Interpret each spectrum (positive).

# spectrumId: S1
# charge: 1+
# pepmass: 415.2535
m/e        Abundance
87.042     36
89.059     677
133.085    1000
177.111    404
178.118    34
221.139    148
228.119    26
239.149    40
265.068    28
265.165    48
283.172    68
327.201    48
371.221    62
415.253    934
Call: C18H38O10, seen as [M+H]+. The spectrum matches Nonaethylene glycol, C(COCCOCCOCCOCCOCCO)OCCOCCOCCO (MSI level 2). Retention time: 145 s.
Peak assignments: 89.059 = C4H9O2+ from *CCOCCO; 133.085 = C6H13O3+ from *CCOCCOCCO; 221.139 = C10H21O5+ from *CCOCCOCCOCCOCCO; 239.149 = C10H23O6+ from *OCCOCCOCCOCCOCCO; 265.165 = C12H25O6+ from *CCOCCOCCOCCOCCOCCO; 327.201 = C14H31O8+ from *OCCOCCOCCOCCOCCOCCOCCO; 415.253 = C18H39O10+ (precursor)

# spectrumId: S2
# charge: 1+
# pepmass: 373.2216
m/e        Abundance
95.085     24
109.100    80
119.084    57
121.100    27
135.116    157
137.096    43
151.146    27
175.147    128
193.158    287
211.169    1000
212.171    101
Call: Composition C19H33O7+; not identified further. Retention time: 178 s.
Peak assignments: 137.096 = C9H13O+; 175.147 = C13H19+; 193.158 = C13H21O+; 211.169 = C13H23O2+

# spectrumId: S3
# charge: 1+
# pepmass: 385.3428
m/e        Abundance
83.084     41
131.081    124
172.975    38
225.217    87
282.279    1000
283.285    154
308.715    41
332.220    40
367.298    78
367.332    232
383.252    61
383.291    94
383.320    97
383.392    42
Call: Composition C22H45N2O3+; not identified further. Likely class: Carboxylic acids and derivatives. Retention time: 346 s.
Peak assignments: 131.081 = C5H11N2O2+; 282.279 = C18H36NO+; 367.332 = C22H43N2O2+ (H2O lost)

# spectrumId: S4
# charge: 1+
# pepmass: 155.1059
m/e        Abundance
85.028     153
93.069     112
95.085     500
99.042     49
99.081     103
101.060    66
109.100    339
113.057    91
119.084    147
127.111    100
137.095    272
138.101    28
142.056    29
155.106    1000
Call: C9H15O2+; most likely C9H14O2 as [M+H]+. No structure assigned. Retention time: 203 s.
Chance of each structure for C9H14O2 [M+H]+: 5-pent-1-enyloxolan-2-one, CCCC=CC1CCC(=O)O1, p=14%; 5-(3-methylbut-1-enyl)oxolan-2-one, CC(C)C=CC1CCC(=O)O1, p=4%; none of these, p=82%
Peak assignments: 85.028 = C4H5O2+ (C5H10 lost); 93.069 = C7H9+ (C2H6O2 lost); 95.085 = C7H11+ (C2H4O2 lost); 99.081 = C6H11O+ (C3H4O lost); 101.060 = C5H9O2+ (C4H6 lost); 109.100 = C8H13+ (CH2O2 lost); 119.084 = C9H11+ (2 H2O lost); 127.111 = C8H15O+ (CO lost); 137.095 = C9H13O+ (H2O lost); 155.106 = C9H15O2+ (precursor)

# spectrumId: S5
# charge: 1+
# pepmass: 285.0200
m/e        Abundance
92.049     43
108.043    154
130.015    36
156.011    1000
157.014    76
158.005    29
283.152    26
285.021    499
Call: Best structure, with high confidence: Sulfachloropyridazine, Nc1ccc(S(=O)(=O)Nc2ccc(Cl)nn2)cc1 (C10H9ClN4O2S, [M+H]+). Likely class: Benzene and substituted derivatives. Retention time: 147 s.
Chance of each structure for C10H9ClN4O2S [M+H]+: Sulfachloropyridazine, Nc1ccc(S(=O)(=O)Nc2ccc(Cl)nn2)cc1, p=91%; Sulfaclozine, Nc1ccc(S(=O)(=O)Nc2cncc(Cl)n2)cc1, p=4%; none of these, p=5%
Peak assignments: 92.049 = C6H6N+ from *c1ccc(N)cc1; 108.043 = C6H6NO+; 156.011 = C6H6NO2S+ from *S(=O)(=O)c1ccc(N)cc1; 285.021 = C10H10ClN4O2S+ (precursor)

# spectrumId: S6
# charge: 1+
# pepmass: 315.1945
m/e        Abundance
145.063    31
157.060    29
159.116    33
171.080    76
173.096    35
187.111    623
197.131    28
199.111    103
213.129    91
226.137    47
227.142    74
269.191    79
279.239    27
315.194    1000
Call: [M+H]+ of C20H26O3. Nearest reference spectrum 1,4a-dimethyl-9-oxo-7-propan-2-yl-3,4,10,10a-tetrahydro-2H-phenanthrene-1-carboxylic acid, CC(C)c1ccc2c(c1)C(=O)CC1C(C)(C(=O)O)CCCC21C; the fit is partial, so an isomer is as likely. Retention time: 329 s.
Peak assignments: 159.116 = C12H15+; 171.080 = C12H11O+; 173.096 = C12H13O+; 187.111 = C13H15O+; 197.131 = C15H17+; 199.111 = C14H15O+; 227.142 = C16H19O+ (C4H8O2 lost); 269.191 = C19H25O+ (CH2O2 lost); 315.194 = C20H27O3+ (precursor)

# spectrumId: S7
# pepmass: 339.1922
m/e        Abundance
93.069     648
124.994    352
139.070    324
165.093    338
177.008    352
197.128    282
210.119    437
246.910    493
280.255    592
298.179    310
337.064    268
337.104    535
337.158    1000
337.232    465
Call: No confident match or formula. Retention time: 318 s.

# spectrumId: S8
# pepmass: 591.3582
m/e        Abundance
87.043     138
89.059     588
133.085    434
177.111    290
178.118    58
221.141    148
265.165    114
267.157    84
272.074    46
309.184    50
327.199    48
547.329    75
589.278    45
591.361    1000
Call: No annotation. Retention time: 168 s.

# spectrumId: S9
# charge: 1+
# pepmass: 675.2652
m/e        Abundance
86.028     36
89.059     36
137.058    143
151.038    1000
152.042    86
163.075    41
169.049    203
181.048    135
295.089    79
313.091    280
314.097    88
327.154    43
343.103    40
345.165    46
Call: C34H43O14+; most likely C34H42O14 as [M+H]+. No structure assigned. Likely class: Lignan glycosides. Retention time: 202 s.
Chance of each structure for C34H42O14 [M+H]+: COc1cc(CC(CO)C(CO)Cc2ccc(OC3OC(COC(=O)c4ccc(O)c(OC)c4)C(O)C(O)C3O)c(OC)c2)ccc1O, p=44%; none of these, p=56%
Peak assignments: 151.038 = C8H7O3+; 163.075 = C10H11O2+; 169.049 = C8H9O4+; 181.048 = C9H9O4+; 313.091 = C14H17O8+

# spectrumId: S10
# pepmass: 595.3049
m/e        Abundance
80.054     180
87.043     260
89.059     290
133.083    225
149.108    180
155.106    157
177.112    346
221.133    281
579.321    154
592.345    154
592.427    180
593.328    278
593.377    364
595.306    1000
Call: No annotation. Retention time: 312 s.

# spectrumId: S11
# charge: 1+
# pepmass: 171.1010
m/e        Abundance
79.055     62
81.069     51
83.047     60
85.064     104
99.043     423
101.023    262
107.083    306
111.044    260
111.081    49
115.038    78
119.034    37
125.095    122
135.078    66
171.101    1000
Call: C9H15O3+; most likely C9H14O3 as [M+H]+. No structure assigned. Retention time: 231 s.
Peak assignments: 79.055 = C6H7+ (C3H8O3 lost); 81.069 = C6H9+ (C3H6O3 lost); 85.064 = C5H9O+ (C4H6O2 lost); 99.043 = C5H7O2+ (C4H8O lost); 101.023 = C4H5O3+ (C5H10 lost); 111.044 = C6H7O2+ (C3H8O lost); 111.081 = C7H11O+ (C2H4O2 lost); 125.095 = C8H13O+ (CH2O2 lost); 171.101 = C9H15O3+ (precursor)

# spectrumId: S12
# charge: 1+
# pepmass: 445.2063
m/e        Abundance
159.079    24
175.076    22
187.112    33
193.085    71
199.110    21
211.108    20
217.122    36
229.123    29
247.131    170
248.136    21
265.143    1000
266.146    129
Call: Level 2: C21H32O10 | [M+H]+ | CC(C=CC1(O)C2(C)COC1(C)CC(OC1OC(CO)C(O)C(O)C1O)C2)=CC(=O)O No standard was run, so an isomer is possible. Class: Lipids and lipid-like molecules / Prenol lipids. Retention time: 141 s.
Peak assignments: 187.112 = C13H15O+; 193.085 = C11H13O3+; 217.122 = C14H17O2+; 229.123 = C15H17O2+; 247.131 = C15H19O3+; 265.143 = C15H21O4+
